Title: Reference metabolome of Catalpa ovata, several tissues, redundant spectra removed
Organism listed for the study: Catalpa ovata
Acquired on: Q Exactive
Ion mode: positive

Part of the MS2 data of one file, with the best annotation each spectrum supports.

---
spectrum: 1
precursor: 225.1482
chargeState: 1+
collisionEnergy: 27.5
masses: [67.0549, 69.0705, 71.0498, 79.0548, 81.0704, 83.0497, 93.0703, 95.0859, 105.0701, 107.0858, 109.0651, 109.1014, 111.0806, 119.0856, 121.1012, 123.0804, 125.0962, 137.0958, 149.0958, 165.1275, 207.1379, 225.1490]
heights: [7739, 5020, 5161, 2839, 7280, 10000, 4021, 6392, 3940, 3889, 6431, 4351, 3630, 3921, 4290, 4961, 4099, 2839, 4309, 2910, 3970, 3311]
annotation: ["C5H7+ (loss of C8H14O3)", "C5H9+ (loss of C8H12O3)", "C4H7O+ (loss of C9H14O2)", "C6H7+ (loss of C7H14O3)", "C6H9+ (loss of C7H12O3)", "C5H7O+ (loss of C8H14O2)", "C7H9+ (loss of C6H12O3)", "C7H11+ (loss of C6H10O3)", "C8H9+ (loss of C5H12O3)", "C8H11+ (loss of C5H10O3)", "C7H9O+ (loss of C6H12O2)", "C8H13+ (loss of C5H8O3)", "C7H11O+ (loss of C6H10O2)", "C9H11+ (loss of C4H10O3)", "C9H13+ (loss of C4H8O3)", "C8H11O+ (loss of C5H10O2)", "C8H13O+ (loss of C5H8O2)", "C9H13O+ (loss of C4H8O2)", "C10H13O+ (loss of C3H8O2)", "C11H17O+ (loss of C2H4O2)", "C13H19O2+ (loss of H2O)", "C13H21O3+ precursor"]
Ion formula C13H21O3+; adduct and structure open. Estimated probability 1.00.

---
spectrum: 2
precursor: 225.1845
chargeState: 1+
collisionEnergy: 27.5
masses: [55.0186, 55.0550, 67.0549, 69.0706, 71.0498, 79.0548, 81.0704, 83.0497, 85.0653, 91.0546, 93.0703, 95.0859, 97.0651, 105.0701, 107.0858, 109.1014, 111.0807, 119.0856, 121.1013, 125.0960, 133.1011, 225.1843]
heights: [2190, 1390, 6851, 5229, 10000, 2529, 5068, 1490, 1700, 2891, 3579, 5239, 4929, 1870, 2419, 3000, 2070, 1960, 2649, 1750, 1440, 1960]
annotation: ["C3H3O+ (loss of C11H22O)", "C4H7+ (loss of C10H18O2)", "C5H7+ (loss of C9H18O2)", "C5H9+ (loss of C9H16O2)", "C4H7O+ (loss of C10H18O)", "C6H7+ (loss of C8H18O2)", "C6H9+ (loss of C8H16O2)", "C5H7O+ (loss of C9H18O)", "C5H9O+ (loss of C9H16O)", "C7H7+ (loss of C7H18O2)", "C7H9+ (loss of C7H16O2)", "C7H11+ (loss of C7H14O2)", "C6H9O+ (loss of C8H16O)", "C8H9+ (loss of C6H16O2)", "C8H11+ (loss of C6H14O2)", "C8H13+ (loss of C6H12O2)", "C7H11O+ (loss of C7H14O)", "C9H11+ (loss of C5H14O2)", "C9H13+ (loss of C5H12O2)", "C8H13O+ (loss of C6H12O)", null, "C14H25O2+ precursor"]
Ion formula C14H25O2+; adduct and structure open. Estimated probability 0.99.

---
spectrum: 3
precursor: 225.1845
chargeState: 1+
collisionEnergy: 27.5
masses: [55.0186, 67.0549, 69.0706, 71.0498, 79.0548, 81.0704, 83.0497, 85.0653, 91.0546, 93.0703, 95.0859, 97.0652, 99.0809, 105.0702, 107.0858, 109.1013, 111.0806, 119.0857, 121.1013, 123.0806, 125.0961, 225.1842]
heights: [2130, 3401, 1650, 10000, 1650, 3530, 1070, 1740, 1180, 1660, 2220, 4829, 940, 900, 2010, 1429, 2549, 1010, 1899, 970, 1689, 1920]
annotation: ["C3H3O+ (loss of C11H22O)", "C5H7+ (loss of C9H18O2)", "C5H9+ (loss of C9H16O2)", "C4H7O+ (loss of C10H18O)", "C6H7+ (loss of C8H18O2)", "C6H9+ (loss of C8H16O2)", "C5H7O+ (loss of C9H18O)", "C5H9O+ (loss of C9H16O)", "C7H7+ (loss of C7H18O2)", "C7H9+ (loss of C7H16O2)", "C7H11+ (loss of C7H14O2)", "C6H9O+ (loss of C8H16O)", "C6H11O+ (loss of C8H14O)", "C8H9+ (loss of C6H16O2)", "C8H11+ (loss of C6H14O2)", "C8H13+ (loss of C6H12O2)", "C7H11O+ (loss of C7H14O)", "C9H11+ (loss of C5H14O2)", "C9H13+ (loss of C5H12O2)", "C8H11O+ (loss of C6H14O)", "C8H13O+ (loss of C6H12O)", "C14H25O2+ precursor"]
Ion formula C14H25O2+; adduct and structure open. Estimated probability 0.99.

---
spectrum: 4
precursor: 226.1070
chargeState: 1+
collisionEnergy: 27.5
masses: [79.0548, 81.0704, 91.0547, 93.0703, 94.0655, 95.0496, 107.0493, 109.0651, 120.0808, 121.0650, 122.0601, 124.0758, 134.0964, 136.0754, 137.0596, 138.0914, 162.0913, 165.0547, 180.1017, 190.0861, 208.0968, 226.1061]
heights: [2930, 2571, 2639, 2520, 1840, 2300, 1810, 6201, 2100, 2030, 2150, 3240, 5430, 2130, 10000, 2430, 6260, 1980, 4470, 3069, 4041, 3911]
annotation: ["C6H7+ (loss of C5H9NO4)", "C6H9+ (loss of C5H7NO4)", "C7H7+ (loss of C4H9NO4)", "C7H9+ (loss of C4H7NO4)", "C6H8N+ (loss of C5H8O4)", "C6H7O+ (loss of C5H9NO3)", "C7H7O+ (loss of C4H9NO3)", "C7H9O+ (loss of C4H7NO3)", "C8H10N+ (loss of C3H6O4)", "C8H9O+ (loss of C3H7NO3)", "C7H8NO+ (loss of C4H8O3)", "C7H10NO+ (loss of C4H6O3)", "C9H12N+ (loss of C2H4O4)", "C8H10NO+ (loss of C3H6O3)", "C8H9O2+ (loss of C3H7NO2)", "C8H12NO+ (loss of C3H4O3)", "C10H12NO+ (loss of CH2O2 + H2O)", "C9H9O3+ (loss of C2H7NO)", "C10H14NO2+ (loss of CH2O2)", "C11H12NO2+ (loss of 2 H2O)", "C11H14NO3+ (loss of H2O)", "C11H16NO4+ precursor"]
Ion C11H16NO4+, likely [M+H]+ of C11H15NO4; structure open. Estimated probability 0.72.

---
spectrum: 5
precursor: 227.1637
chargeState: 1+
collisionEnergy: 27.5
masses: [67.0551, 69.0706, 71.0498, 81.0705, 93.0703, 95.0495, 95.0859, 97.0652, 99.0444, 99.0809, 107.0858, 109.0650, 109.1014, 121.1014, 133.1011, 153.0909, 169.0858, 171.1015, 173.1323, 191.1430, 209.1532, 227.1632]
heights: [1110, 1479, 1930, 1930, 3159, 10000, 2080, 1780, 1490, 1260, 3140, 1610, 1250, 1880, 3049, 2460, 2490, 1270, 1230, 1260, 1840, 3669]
annotation: ["C5H7+ (loss of C8H16O3)", "C5H9+ (loss of C8H14O3)", "C4H7O+ (loss of C9H16O2)", "C6H9+ (loss of C7H14O3)", "C7H9+ (loss of C6H14O3)", "C6H7O+ (loss of C7H16O2)", "C7H11+ (loss of C6H12O3)", "C6H9O+ (loss of C7H14O2)", "C5H7O2+ (loss of C8H16O)", "C6H11O+ (loss of C7H12O2)", "C8H11+ (loss of C5H12O3)", "C7H9O+ (loss of C6H14O2)", "C8H13+ (loss of C5H10O3)", "C9H13+ (loss of C4H10O3)", "C10H13+ (loss of C3H10O3)", "C9H13O2+ (loss of C4H10O)", "C9H13O3+ (loss of C4H10)", "C9H15O3+ (loss of C4H8)", "C13H17+ (loss of 3 H2O)", "C13H19O+ (loss of 2 H2O)", "C13H21O2+ (loss of H2O)", "C13H23O3+ precursor"]
Ion C13H23O3+, likely [M+H]+ of C13H22O3; structure open. Estimated probability 0.93.
